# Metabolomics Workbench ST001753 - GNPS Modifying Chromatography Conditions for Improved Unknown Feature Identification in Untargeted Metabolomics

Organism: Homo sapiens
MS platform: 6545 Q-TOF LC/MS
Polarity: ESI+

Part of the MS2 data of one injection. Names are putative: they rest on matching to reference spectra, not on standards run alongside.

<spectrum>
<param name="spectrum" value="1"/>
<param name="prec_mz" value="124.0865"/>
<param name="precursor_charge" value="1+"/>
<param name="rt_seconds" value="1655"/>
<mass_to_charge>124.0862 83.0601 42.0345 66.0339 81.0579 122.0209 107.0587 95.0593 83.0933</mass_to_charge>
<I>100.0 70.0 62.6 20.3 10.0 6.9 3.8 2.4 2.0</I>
<ann>"C6H10N3+ precursor" "C4H7N2+ loss of C2H3N" "C2H4N+ loss of C4H6N2" "C4H4N+ loss of C2H6N2" "" "" "" "" ""</ann>
</spectrum>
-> The ion is C6H10N3+.

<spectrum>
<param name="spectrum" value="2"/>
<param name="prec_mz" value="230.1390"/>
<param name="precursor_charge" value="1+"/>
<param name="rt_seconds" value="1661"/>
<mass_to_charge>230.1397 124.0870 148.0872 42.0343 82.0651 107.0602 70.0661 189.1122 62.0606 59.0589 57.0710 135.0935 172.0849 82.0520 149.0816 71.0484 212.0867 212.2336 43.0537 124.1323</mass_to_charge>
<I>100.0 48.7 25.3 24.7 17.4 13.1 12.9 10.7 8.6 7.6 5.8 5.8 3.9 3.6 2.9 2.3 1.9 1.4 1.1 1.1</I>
<ann>"C12H16N5+ precursor" "C6H10N3+" "C8H10N3+ loss of C4H6N2" "C2H4N+" "C5H8N+" "C6H7N2+" "" "C10H13N4+ loss of C2H3N" "" "" "" "" "" "" "C7H9N4+ loss of C5H7N" "" "" "" "" ""</ann>
</spectrum>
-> The ion is C12H16N5+. Class: Diazines.

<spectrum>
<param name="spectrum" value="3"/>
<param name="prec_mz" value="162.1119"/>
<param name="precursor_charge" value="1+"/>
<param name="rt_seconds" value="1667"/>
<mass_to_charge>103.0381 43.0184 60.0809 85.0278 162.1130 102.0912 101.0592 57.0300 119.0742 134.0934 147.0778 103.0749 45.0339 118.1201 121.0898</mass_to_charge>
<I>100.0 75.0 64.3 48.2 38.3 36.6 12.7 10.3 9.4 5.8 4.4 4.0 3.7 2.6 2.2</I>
<ann>"C4H7O3+ loss of C3H9N" "C2H3O+" "C3H10N+" "C4H5O2+ loss of C3H11NO" "C7H16NO3+ precursor" "C5H12NO+ loss of C2H4O2" "C5H9O2+ loss of C2H7NO" "" "" "" "" "" "" "" ""</ann>
</spectrum>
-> The ion is C7H16NO3+. Class: Organonitrogen compounds.

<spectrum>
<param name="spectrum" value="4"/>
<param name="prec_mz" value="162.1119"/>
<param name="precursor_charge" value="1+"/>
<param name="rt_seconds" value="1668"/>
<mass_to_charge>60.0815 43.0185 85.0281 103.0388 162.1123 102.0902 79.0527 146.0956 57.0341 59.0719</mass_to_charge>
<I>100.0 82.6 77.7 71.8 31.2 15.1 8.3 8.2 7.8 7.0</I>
<ann>"C3H10N+" "C2H3O+" "C4H5O2+ loss of C3H11NO" "C4H7O3+ loss of C3H9N" "C7H16NO3+ precursor" "C5H12NO+ loss of C2H4O2" "" "" "C3H5O+" ""</ann>
</spectrum>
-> The ion is C7H16NO3+. Class: Organonitrogen compounds.

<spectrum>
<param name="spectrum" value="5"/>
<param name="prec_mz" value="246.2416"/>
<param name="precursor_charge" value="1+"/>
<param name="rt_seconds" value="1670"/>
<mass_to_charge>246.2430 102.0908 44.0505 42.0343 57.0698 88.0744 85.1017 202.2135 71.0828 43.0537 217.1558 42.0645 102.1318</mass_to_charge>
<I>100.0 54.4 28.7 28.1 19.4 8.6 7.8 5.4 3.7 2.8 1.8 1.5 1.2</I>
<ann>"C14H32NO2+ precursor" "C5H12NO+" "" "C2H4N+" "C4H9+" "" "C6H13+" "" "" "C3H7+" "" "" ""</ann>
</spectrum>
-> Ion C14H32NO2+, likely [M+H]+ of C14H31NO2; structure open.
Candidates, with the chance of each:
- 2-[decyl(2-hydroxyethyl)amino]ethanol, CCCCCCCCCCN(CCO)CCO as [M+H]+: 0.34
- 2-[2-hydroxyethyl(2-propylheptyl)amino]ethanol, CCCCCC(CCC)CN(CCO)CCO as [M+H]+: 0.04
- Myristic acid, CCCCCCCCCCCCCC(=O)O as [M+NH4]+: 0.03
- not listed: 0.59

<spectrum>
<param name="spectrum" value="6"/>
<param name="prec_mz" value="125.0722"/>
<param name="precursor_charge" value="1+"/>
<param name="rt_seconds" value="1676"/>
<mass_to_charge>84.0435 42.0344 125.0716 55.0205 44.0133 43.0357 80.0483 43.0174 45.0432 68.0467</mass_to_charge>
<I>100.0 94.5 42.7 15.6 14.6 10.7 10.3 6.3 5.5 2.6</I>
<ann>"C4H6NO+ loss of C2H3N" "C2H4N+ loss of C4H5NO" "C6H9N2O+ precursor" "" "CH2NO+ loss of C5H7N" "" "" "C2H3O+ loss of C4H6N2" "" ""</ann>
</spectrum>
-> The ion is C6H9N2O+.

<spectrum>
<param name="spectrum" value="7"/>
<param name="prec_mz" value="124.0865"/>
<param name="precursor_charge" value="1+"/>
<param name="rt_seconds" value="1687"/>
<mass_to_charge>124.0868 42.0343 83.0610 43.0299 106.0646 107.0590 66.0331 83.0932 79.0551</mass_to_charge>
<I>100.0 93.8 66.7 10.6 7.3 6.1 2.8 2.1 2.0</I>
<ann>"C6H10N3+ precursor" "C2H4N+ loss of C4H6N2" "C4H7N2+ loss of C2H3N" "" "" "" "" "" ""</ann>
</spectrum>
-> The ion is C6H10N3+.

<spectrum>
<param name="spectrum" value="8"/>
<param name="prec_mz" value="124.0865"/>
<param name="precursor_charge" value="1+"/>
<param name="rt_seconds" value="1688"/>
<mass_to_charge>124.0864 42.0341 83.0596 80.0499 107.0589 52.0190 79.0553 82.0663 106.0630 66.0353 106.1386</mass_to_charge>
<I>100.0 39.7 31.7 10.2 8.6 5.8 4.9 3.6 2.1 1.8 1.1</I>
<ann>"C6H10N3+ precursor" "C2H4N+ loss of C4H6N2" "C4H7N2+ loss of C2H3N" "C5H6N+ loss of CH4N2" "" "C3H2N+ loss of C3H8N2" "" "" "" "" ""</ann>
</spectrum>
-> The ion is C6H10N3+.

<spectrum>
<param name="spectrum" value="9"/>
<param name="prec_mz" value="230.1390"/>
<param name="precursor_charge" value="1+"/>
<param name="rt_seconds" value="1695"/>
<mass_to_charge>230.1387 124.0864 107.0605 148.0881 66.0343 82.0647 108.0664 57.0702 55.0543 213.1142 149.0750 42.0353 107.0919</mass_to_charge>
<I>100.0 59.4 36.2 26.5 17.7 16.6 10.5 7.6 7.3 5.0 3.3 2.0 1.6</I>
<ann>"C12H16N5+ precursor" "C6H10N3+" "C6H7N2+" "" "C4H4N+" "C5H8N+" "" "C4H9+" "C4H7+" "C12H13N4+ loss of NH3" "" "" ""</ann>
</spectrum>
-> The ion is C12H16N5+. Class: Diazines.

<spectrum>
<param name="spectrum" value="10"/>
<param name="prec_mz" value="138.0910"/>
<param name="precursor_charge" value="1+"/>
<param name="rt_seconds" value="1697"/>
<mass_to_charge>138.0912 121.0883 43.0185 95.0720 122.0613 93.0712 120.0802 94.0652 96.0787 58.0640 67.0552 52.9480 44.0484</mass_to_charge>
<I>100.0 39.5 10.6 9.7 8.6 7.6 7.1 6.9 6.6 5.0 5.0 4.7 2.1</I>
<ann>"C8H12NO+ precursor" "C8H11N+•" "C2H3O+ loss of C6H9N" "" "" "" "C8H10N+ loss of H2O" "C6H8N+ loss of C2H4O" "" "" "" "" ""</ann>
</spectrum>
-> The ion is C8H12NO+.
Candidates, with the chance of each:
- 2,4,6-Trimethylpyridine 1-oxide, Cc1cc(C)[n+]([O-])c(C)c1 as [M+H]+: 0.17
- 1-hydroxy-3,4,5-trimethylpyridin-1-ium, Cc1c[n+](O)cc(C)c1C as [M]+: 0.09
- 1-hydroxy-2,3,4-trimethylpyridin-1-ium, Cc1cc[n+](O)c(C)c1C as [M]+: 0.09
- 1-hydroxy-2,3,6-trimethylpyridin-1-ium, Cc1ccc(C)[n+](O)c1C as [M]+: 0.08
- 2,4,5-trimethyl-1-oxidopyridin-1-ium, Cc1cc(C)[n+]([O-])cc1C as [M+H]+: 0.04
- not listed: 0.53

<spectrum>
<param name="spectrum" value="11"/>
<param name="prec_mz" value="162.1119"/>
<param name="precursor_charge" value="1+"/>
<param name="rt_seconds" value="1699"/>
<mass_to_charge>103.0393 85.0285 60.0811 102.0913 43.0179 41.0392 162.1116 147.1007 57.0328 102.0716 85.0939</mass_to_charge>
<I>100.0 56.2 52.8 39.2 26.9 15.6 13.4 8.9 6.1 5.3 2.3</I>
<ann>"C4H7O3+ loss of C3H9N" "C4H5O2+ loss of C3H11NO" "C3H10N+" "C5H12NO+ loss of C2H4O2" "C2H3O+" "C3H5+" "C7H16NO3+ precursor" "" "C3H5O+" "" ""</ann>
</spectrum>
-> The ion is C7H16NO3+. Class: Organonitrogen compounds.

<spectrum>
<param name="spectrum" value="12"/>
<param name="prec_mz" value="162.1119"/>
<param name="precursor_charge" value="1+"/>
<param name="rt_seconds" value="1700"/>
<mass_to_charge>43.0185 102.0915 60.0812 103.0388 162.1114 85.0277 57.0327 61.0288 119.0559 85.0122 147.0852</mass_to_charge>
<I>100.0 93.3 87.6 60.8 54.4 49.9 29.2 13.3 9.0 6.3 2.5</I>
<ann>"C2H3O+" "C5H12NO+ loss of C2H4O2" "C3H10N+" "C4H7O3+ loss of C3H9N" "C7H16NO3+ precursor" "C4H5O2+ loss of C3H11NO" "C3H5O+" "C2H5O2+" "" "" ""</ann>
</spectrum>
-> The ion is C7H16NO3+. Class: Organonitrogen compounds.

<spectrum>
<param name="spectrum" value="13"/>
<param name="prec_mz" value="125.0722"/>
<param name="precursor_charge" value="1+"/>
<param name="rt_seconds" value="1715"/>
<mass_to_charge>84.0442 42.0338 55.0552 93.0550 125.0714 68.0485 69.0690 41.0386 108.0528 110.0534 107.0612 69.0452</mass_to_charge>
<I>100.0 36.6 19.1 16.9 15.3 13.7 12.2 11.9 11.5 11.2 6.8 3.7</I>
<ann>"C4H6NO+ loss of C2H3N" "C2H4N+ loss of C4H5NO" "" "" "C6H9N2O+ precursor" "C4H6N+ loss of C2H3NO" "C5H9+ loss of CN2O" "C3H5+ loss of C3H4N2O" "" "" "" ""</ann>
</spectrum>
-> The ion is C6H9N2O+.

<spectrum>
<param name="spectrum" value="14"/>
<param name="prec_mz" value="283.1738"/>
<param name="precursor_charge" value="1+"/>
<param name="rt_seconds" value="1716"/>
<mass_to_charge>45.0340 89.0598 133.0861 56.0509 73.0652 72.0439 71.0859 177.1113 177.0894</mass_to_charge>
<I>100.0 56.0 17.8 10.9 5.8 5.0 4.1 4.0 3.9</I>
<ann>"C2H5O+" "C4H9O2+" "C6H13O3+" "" "C4H9O+" "" "C5H11+" "" ""</ann>
</spectrum>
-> [M+H]+ of C12H26O7: Hexaethylene glycol, OCCOCCOCCOCCOCCOCCO. Class: Organooxygen compounds.
Candidates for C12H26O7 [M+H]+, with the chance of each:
- Hexaethylene glycol, OCCOCCOCCOCCOCCOCCO: 0.95
- not listed: 0.05

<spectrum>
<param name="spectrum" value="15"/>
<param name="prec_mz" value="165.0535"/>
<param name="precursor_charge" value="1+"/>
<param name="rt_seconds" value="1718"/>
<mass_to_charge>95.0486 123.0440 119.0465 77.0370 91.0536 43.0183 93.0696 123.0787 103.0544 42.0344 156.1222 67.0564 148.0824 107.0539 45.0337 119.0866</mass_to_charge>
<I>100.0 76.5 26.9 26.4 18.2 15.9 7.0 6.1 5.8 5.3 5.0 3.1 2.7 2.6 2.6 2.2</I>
<ann>"C6H7O+ loss of C3H2O2" "C7H7O2+ loss of C2H2O" "" "" "C7H7+ loss of C2H2O3" "C2H3O+" "C7H9+ loss of C2O3" "" "C8H7+ loss of CH2O3" "" "" "" "" "" "" ""</ann>
</spectrum>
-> The ion is C9H9O3+.

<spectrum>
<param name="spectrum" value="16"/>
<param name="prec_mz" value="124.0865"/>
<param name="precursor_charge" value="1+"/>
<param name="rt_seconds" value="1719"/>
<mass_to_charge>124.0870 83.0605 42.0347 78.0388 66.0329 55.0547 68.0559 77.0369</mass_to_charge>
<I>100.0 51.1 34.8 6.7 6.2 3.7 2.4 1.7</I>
<ann>"C6H10N3+ precursor" "C4H7N2+ loss of C2H3N" "C2H4N+ loss of C4H6N2" "" "C4H4N+ loss of C2H6N2" "C4H7+ loss of C2H3N3" "" ""</ann>
</spectrum>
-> The ion is C6H10N3+.

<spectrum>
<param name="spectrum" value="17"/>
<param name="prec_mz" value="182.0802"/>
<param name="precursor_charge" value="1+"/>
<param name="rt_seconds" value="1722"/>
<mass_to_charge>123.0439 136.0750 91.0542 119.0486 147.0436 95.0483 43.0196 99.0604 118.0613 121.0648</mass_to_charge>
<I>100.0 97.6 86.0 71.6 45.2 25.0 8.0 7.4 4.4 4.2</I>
<ann>"C7H7O2+ loss of C2H5NO" "C8H10NO+ tyrosine immonium" "C7H7+ benzyl/tropylium" "C8H7O+ loss of CH5NO2" "C9H7O2+ loss of H2O + NH3" "C6H7O+ loss of C3H5NO2" "" "" "" ""</ann>
</spectrum>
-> [M+H]+, C9H11NO3, NC(Cc1ccc(O)cc1)C(=O)O, Tyrosine [level 2]. Class: Organic acids and derivatives / Carboxylic acids and derivatives.

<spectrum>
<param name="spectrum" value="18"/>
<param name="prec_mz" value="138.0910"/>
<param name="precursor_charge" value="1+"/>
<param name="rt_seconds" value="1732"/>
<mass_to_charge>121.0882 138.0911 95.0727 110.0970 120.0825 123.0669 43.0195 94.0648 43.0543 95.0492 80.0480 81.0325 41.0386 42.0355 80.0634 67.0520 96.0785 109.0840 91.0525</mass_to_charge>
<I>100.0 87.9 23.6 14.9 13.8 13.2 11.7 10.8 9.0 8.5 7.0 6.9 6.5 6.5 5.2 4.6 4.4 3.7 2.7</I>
<ann>"C8H11N+•" "C8H12NO+ precursor" "" "C7H12N+ loss of CO" "" "C7H9NO+•" "" "C6H8N+ loss of C2H4O" "C3H7+ loss of C5H5NO" "C6H7O+ loss of C2H5N" "" "C5H5O+ loss of C3H7N" "C3H5+ loss of C5H7NO" "" "" "" "" "" ""</ann>
</spectrum>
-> Ion C8H12NO+, likely [M+H]+ of C8H11NO; structure open.
Candidates, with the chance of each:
- 2,4,6-Trimethylpyridine 1-oxide, Cc1cc(C)[n+]([O-])c(C)c1 as [M+H]+: 0.25
- 1-hydroxy-2,4,5-trimethylpyridin-1-ium, Cc1cc(C)[n+](O)cc1C as [M]+: 0.13
- 1-hydroxy-2,3,6-trimethylpyridin-1-ium, Cc1ccc(C)[n+](O)c1C as [M]+: 0.09
- 1-hydroxy-2,3,4-trimethylpyridin-1-ium, Cc1cc[n+](O)c(C)c1C as [M]+: 0.07
- 2,3,5-trimethyl-1-oxidopyridin-1-ium, Cc1cc(C)c(C)[n+]([O-])c1 as [M+H]+: 0.04
- not listed: 0.42
